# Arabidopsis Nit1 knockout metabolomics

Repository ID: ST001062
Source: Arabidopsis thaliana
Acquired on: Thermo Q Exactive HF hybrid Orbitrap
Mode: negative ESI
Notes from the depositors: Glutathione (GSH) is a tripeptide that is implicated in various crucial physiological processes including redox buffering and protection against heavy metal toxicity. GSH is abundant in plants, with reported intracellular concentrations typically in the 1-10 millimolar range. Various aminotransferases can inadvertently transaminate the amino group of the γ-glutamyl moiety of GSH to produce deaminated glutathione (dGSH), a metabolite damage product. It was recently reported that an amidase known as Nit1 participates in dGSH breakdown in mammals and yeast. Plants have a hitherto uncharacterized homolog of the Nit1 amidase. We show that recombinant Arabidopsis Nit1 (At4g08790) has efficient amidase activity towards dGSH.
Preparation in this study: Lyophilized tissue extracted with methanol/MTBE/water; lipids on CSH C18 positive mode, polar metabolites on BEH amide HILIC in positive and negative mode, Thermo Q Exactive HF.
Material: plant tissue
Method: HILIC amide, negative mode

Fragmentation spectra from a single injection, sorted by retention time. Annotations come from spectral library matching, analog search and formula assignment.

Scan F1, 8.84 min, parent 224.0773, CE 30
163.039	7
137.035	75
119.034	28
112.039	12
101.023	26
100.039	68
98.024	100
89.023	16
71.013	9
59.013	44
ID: 2-amino-3,4,5,6-tetrahydroxyhexanal, C6H13NO5, [M+HCOO]-, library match (level 2). SMILES NC(C=O)C(O)C(O)C(O)CO.
Assigned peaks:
  59.013 = C2H3O2-
  71.013 = C3H3O2-
  89.023 = C3H5O3-
  98.024 = C4H4NO2-
  100.039 = C4H6NO2-
  101.023 = C4H5O3-
  112.039 = C5H6NO2-
  119.034 = C4H7O4-

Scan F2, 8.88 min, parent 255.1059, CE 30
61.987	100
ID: Not annotated.

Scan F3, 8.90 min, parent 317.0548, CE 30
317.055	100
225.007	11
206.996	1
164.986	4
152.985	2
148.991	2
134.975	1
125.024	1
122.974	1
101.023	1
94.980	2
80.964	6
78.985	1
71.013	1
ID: Likely formula C9H18O10S ([M-H]-, ion C9H17O10S-). Confidence 0.99.
Assigned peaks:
  71.013 = C3H3O2-
  78.985 = CH3O2S-
  80.964 = HO3S-
  94.980 = CH3O3S-
  101.023 = C4H5O3-
  122.974 = C2H3O4S-
  125.024 = C6H5O3-
  134.975 = C3H3O4S-
  148.991 = C4H5O4S-
  152.985 = C3H5O5S-
  164.986 = C4H5O5S-
  206.996 = C6H7O6S-
  225.007 = C6H9O7S- loss of C3H8O3
  317.055 = C9H17O10S- (precursor)
Candidates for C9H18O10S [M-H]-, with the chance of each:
  0.44 O=S(=O)(O)CC1OC(OCC(O)CO)C(O)C(O)C1O
  0.19 O=S(=O)(O)CC1OC(OC(CO)CO)C(O)C(O)C1O
  0.37 other

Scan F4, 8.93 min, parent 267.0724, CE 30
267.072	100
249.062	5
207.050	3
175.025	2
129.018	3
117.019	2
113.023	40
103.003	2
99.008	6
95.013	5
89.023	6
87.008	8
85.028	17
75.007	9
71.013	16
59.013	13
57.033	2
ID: Likely formula C9H16O9 ([M-H]-, ion C9H15O9-). Confidence 0.99.
Assigned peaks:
  57.033 = C3H5O-
  59.013 = C2H3O2-
  71.013 = C3H3O2-
  75.007 = C2H3O3-
  85.028 = C4H5O2-
  87.008 = C3H3O3-
  89.023 = C3H5O3-
  95.013 = C5H3O2-
  99.008 = C4H3O3-
  103.003 = C3H3O4-
  113.023 = C5H5O3-
  117.019 = C4H5O4-
  129.018 = C5H5O4-
  207.050 = C7H11O7- loss of C2H4O2
  249.062 = C9H13O8- loss of H2O
  267.072 = C9H15O9- (precursor)
Candidates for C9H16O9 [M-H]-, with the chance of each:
  0.06 O=C(O)C1OC(OCC(O)CO)C(O)C(O)C1O (in silico)
  0.05 O=C(O)C1OC(C(O)C(O)CO)C(O)C(O)C1O
  0.04 O=C(O)C1OC(OC(CO)CO)C(O)C(O)C1O (in silico)
  0.85 other

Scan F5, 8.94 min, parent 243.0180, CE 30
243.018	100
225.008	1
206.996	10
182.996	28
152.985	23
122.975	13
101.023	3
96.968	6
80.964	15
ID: Composition C6H11O8S-; not identified further. Class: Organooxygen compounds. Confidence 1.00.
Assigned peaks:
  80.964 = HO3S-
  101.023 = C4H5O3-
  122.975 = C2H3O4S-
  152.985 = C3H5O5S- loss of C3H6O3
  182.996 = C4H7O6S- loss of C2H4O2
  206.996 = C6H7O6S- loss of 2 H2O
  243.018 = C6H11O8S- (precursor)

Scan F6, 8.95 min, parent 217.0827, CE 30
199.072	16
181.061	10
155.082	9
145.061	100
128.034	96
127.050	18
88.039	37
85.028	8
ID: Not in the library, but it fragments like Glu-Gln (NC(=O)CCC(NC(=O)C(N)CCC(=O)O)C(=O)O) offset by -57.0215 = -C2H3NO. 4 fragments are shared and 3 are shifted. So [M-H]- of C8H14N2O5. Likely change: a glycine residue removed. The link is tentative.
Assigned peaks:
  88.039 = C3H6NO2-
  127.050 = C5H7N2O2- loss of C3H6O3
  128.034 = C5H6NO3- loss of C3H7NO2
  145.061 = C5H9N2O3- loss of C3H4O2
  155.082 = C7H11N2O2- loss of CH2O3
  181.061 = C8H9N2O3- loss of 2 H2O
  199.072 = C8H11N2O4- loss of H2O

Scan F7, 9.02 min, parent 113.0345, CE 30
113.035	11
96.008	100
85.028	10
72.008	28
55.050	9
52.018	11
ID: Composition C4H5N2O2-; not identified further. Confidence 0.92.
Assigned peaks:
  52.018 = C3H2N- loss of CH3NO2
  72.008 = C2H2NO2- loss of C2H3N
  96.008 = C4H2NO2- loss of NH3
  113.035 = C4H5N2O2- (precursor)

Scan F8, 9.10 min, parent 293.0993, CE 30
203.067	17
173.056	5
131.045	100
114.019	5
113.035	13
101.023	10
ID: Likely formula C10H18N2O8 ([M-H]-, ion C10H17N2O8-). Confidence 0.98.
Assigned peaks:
  101.023 = C4H5O3-
  113.035 = C4H5N2O2-
  114.019 = C4H4NO3-
  131.045 = C4H7N2O3-
  173.056 = C6H9N2O4-
  203.067 = C7H11N2O5- loss of C3H6O3
Candidates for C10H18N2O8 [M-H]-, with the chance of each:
  0.08 NC(=O)CC(N)C(=O)OCC1OC(O)C(O)C(O)C1O
  0.06 NC(=O)CC(N)C(=O)OCC(=O)C(O)C(O)C(O)CO
  0.86 other

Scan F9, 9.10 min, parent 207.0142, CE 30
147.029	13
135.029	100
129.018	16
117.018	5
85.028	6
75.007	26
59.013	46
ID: Likely formula C6H8O8 ([M-H]-, ion C6H7O8-). Confidence 0.85.
Assigned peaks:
  59.013 = C2H3O2-
  75.007 = C2H3O3-
  85.028 = C4H5O2-
  117.018 = C4H5O4- loss of C2H2O4
  129.018 = C5H5O4- loss of CH2O4
  135.029 = C4H7O5- loss of C2O3
Candidates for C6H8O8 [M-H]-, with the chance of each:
  0.29 3,4-dihydroxy-2-oxalooxybutanoic acid, O=C(O)C(=O)OC(C(=O)O)C(O)CO
  0.71 other

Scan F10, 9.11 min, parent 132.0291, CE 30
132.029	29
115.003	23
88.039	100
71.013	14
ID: Composition C4H6NO4-; not identified further. Confidence 0.92.
Assigned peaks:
  71.013 = C3H3O2- loss of CH3NO2
  88.039 = C3H6NO2- loss of CO2
  115.003 = C4H3O4- loss of NH3
  132.029 = C4H6NO4- (precursor)

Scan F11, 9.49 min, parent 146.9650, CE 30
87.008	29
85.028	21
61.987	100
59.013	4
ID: No confident match or formula.

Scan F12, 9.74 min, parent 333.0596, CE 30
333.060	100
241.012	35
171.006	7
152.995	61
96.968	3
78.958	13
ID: Likely formula C9H19O11P ([M-H]-, ion C9H18O11P-). Confidence 1.00.
Assigned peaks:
  78.958 = O3P-
  96.968 = H2O4P-
  152.995 = C3H6O5P-
  171.006 = C3H8O6P-
  241.012 = C6H10O8P- loss of C3H8O3
  333.060 = C9H18O11P- (precursor)
Candidates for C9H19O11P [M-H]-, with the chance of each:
  0.49 Glycerylphosphoinositol, O=P(O)(OCC(O)CO)OC1C(O)C(O)C(O)C(O)C1O
  0.07 O=P(O)(OCC(O)CO)OC1OC(CO)C(O)C(O)C1O
  0.03 O=P(O)(OC(CO)CO)OC1C(O)C(O)C(O)C(O)C1O (in silico)
  0.41 other

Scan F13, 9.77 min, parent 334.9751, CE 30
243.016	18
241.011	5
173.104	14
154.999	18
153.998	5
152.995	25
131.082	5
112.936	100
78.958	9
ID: Unassigned.

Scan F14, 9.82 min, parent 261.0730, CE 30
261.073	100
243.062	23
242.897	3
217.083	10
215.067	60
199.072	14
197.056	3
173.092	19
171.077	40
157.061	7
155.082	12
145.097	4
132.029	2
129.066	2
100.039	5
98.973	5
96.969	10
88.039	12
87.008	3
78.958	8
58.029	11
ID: Composition C9H13N2O7-; not identified further. Confidence 0.92.
Assigned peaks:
  58.029 = C2H4NO-
  87.008 = C3H3O3-
  88.039 = C3H6NO2-
  100.039 = C4H6NO2-
  129.066 = C5H9N2O2-
  132.029 = C4H6NO4-
  145.097 = C6H13N2O2-
  155.082 = C7H11N2O2-
  157.061 = C6H9N2O3-
  171.077 = C7H11N2O3- loss of C2H2O4
  173.092 = C7H13N2O3- loss of C2O4
  197.056 = C8H9N2O4- loss of CH2O2 + H2O
  199.072 = C8H11N2O4- loss of CH2O3
  215.067 = C8H11N2O5- loss of CH2O2
  217.083 = C8H13N2O5- loss of CO2
  243.062 = C9H11N2O6- loss of H2O
  261.073 = C9H13N2O7- (precursor)

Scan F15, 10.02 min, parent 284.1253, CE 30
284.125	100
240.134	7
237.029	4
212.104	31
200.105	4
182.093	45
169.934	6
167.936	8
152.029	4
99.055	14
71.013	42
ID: Composition C12H18N3O5-; not identified further. Confidence 0.98.
Assigned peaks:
  71.013 = C3H3O2-
  99.055 = C4H7N2O-
  182.093 = C8H12N3O2-
  240.134 = C11H18N3O3- loss of CO2
  284.125 = C12H18N3O5- (precursor)
